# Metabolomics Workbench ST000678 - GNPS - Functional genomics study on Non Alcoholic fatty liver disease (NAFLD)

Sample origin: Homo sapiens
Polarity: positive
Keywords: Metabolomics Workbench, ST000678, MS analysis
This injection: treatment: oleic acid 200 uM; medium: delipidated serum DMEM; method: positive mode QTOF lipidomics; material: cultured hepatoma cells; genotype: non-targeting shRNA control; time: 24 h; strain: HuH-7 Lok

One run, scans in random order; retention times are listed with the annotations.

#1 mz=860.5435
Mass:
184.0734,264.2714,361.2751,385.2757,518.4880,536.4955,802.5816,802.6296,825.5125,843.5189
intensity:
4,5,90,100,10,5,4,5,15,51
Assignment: Peaks explained: 843.5189 C48H76O10P+, 361.2751 C23H37O3+, 184.0734 C5H15NO4P+. Ion formula C48H79NO10P+; adduct and structure open. Likely class: Glycerophospholipids. RT 4.8 min.

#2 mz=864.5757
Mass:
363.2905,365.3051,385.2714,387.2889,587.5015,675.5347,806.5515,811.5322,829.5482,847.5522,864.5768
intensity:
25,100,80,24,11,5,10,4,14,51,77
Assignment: Fragment formulas: 847.5522 C48H80O10P+, 365.3051 C23H41O3+, 363.2905 C23H39O3+. Best ion formula, uncertain: C48H83NO10P+. RT 5.4 min.

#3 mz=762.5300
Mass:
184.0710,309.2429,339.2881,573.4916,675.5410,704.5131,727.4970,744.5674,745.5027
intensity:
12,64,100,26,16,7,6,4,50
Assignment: Ion C40H77NO10P+, likely [M+NH4]+ of C40H73O10P; structure open. Likely class: Glycerophospholipids. RT 5.0 min.

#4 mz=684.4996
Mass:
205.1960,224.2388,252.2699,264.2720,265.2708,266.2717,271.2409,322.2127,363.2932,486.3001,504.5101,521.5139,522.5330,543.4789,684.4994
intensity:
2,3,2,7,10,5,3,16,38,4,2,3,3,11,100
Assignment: Fragment formulas: 543.4789 C36H63O3+, 486.3001 C25H45NO6P+, 322.2127 C15H33NO4P+, 271.2409 C20H31+. Ion C38H71NO7P+, likely [M+H]+ of C38H70NO7P; structure open. Likely class: Glycerophospholipids. RT 6.2 min.

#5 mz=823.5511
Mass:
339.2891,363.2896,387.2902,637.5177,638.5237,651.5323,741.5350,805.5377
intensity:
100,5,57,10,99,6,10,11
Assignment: Ion C46H80O10P+, likely [M+H]+ of C46H79O10P; structure open. Likely class: Glycerophospholipids. RT 5.6 min.

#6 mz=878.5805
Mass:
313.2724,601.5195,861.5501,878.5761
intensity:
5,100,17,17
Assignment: Ion C45H85NO13P+, likely [M+NH4]+ of C45H81O13P; structure open. Likely class: Glycerophospholipids. RT 5.8 min.

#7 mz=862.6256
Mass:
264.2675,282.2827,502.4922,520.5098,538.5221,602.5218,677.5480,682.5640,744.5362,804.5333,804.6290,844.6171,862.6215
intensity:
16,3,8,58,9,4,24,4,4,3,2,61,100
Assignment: The precursor loses H2O (water) to 844.6171. Level 3: C46H87NO13 | [M+H]+ | Hex2Cer 18:1;O2/16:0 or isomer. Class: dihexosylceramide. RT 5.9 min.

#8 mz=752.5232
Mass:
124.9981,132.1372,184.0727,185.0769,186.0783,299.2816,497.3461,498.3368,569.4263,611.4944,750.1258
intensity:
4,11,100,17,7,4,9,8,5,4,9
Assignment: Main product ions: 498.3368 C27H49NO5P+, 184.0727 C5H15NO4P+, 132.1372 C7H18NO+. [M+H]+ of PC 34:5, C42H74NO8P (rule-based lipid annotation). RT 5.0 min.

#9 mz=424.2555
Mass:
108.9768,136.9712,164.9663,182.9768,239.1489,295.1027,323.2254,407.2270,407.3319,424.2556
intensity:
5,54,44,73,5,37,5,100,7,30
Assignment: Ion C20H42NO4S2+, likely [M+NH4]+ of C20H38O4S2; structure open. RT 4.0 min.
Structure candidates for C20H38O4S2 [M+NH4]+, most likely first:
  CCCCC(CC)COC(=O)CSSCC(=O)OCC(CC)CCCC: 0.29
  CC(C)CCCCCOC(=O)CSSCC(=O)OCCCCCC(C)C: 0.14
  octyl 2-[(2-octoxy-2-oxoethyl)disulfanyl]acetate, CCCCCCCCOC(=O)CSSCC(=O)OCCCCCCCC: 0.07
  CCCCC(C)CCOC(=O)CSSCC(=O)OCCC(C)CCCC: 0.04
  CC(C)CCC(C)COC(=O)CSSCC(=O)OCC(C)CCC(C)C: 0.03
  something else: 0.43

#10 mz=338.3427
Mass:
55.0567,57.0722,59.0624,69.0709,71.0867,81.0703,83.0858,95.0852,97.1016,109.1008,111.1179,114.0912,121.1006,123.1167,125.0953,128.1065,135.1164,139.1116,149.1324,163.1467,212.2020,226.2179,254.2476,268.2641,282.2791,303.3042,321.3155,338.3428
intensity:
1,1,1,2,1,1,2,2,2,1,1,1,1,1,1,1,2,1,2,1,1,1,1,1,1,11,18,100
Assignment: Assigned ions: 321.3155 C22H41O+, 303.3042 C22H39+, 149.1324 C11H17+, 135.1164 C10H15+, 97.1016 C7H13+, 83.0858 C6H11+. Ion formula C22H44NO+; adduct and structure open. RT 4.5 min.

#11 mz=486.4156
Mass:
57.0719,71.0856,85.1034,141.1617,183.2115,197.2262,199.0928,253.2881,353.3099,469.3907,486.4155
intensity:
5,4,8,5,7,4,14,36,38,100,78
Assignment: Ion C28H56NO5+, likely [M+NH4]+ of C28H52O5; structure open. RT 5.8 min.

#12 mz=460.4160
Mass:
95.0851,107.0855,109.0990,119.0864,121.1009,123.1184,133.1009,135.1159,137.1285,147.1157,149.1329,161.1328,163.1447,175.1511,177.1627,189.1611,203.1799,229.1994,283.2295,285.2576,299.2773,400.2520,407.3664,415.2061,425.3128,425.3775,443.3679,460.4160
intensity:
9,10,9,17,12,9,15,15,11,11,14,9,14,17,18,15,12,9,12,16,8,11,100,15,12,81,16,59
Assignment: Ion C30H54NO2+, likely [M+NH4]+ of C30H50O2; structure open. Likely class: Prenol lipids. RT 3.6 min.
Structure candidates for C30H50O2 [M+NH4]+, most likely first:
  diepoxysqualene, CC(=CCCC=C(C)CCC=C(C)CCC1OC1(C)C)CCC=C(C)CCC1OC1(C)C: 0.20
  CC(=CCCC=C(C)CCC1OC1(C)C)CCC=C(C)CCC=C(C)CCC1OC1(C)C: 0.04
  Lup-20(29)-ene-2alpha,3beta-diol, C=C(C)C1CCC2(C)CCC3(C)C(CCC4C5(C)CC(O)C(O)C(C)(C)C5CCC43C)C12: 0.03
  something else: 0.73

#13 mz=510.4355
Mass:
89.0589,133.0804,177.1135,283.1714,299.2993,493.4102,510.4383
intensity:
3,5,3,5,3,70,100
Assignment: Ion C27H60NO7+, likely [M+NH4]+ of C27H56O7; structure open. Likely class: Organooxygen compounds. RT 3.1 min.
Structure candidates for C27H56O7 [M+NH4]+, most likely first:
  CCCCCCCCCCCCCCCOCCOCCOCCOCCOCCOCCO: 0.51
  something else: 0.49

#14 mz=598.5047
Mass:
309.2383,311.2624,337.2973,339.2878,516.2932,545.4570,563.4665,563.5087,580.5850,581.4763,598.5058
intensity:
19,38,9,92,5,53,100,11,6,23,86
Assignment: Ion formula C35H68NO6+; adduct and structure open. Likely class: Glycerolipids. RT 5.3 min.

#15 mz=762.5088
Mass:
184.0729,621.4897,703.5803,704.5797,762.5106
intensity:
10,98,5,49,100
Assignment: Ion formula C43H73NO8P+; adduct and structure open. Likely class: Glycerophospholipids. RT 5.7 min.

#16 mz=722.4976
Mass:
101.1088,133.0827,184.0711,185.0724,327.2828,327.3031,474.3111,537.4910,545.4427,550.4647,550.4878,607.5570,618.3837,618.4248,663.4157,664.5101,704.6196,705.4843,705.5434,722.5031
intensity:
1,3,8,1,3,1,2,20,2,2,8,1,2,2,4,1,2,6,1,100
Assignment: [M+H]+ of PS 31:0, C37H72NO10P (rule-based lipid annotation). RT 5.4 min.

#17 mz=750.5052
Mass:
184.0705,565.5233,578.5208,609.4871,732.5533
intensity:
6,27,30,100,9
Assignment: Ion formula C42H73NO8P+; adduct and structure open. Likely class: Glycerophospholipids. RT 5.9 min.

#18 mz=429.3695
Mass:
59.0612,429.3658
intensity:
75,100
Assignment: Ion formula C24H49N2O4+; adduct and structure open. Another ion of the same compound would help confirm this. RT 3.4 min.
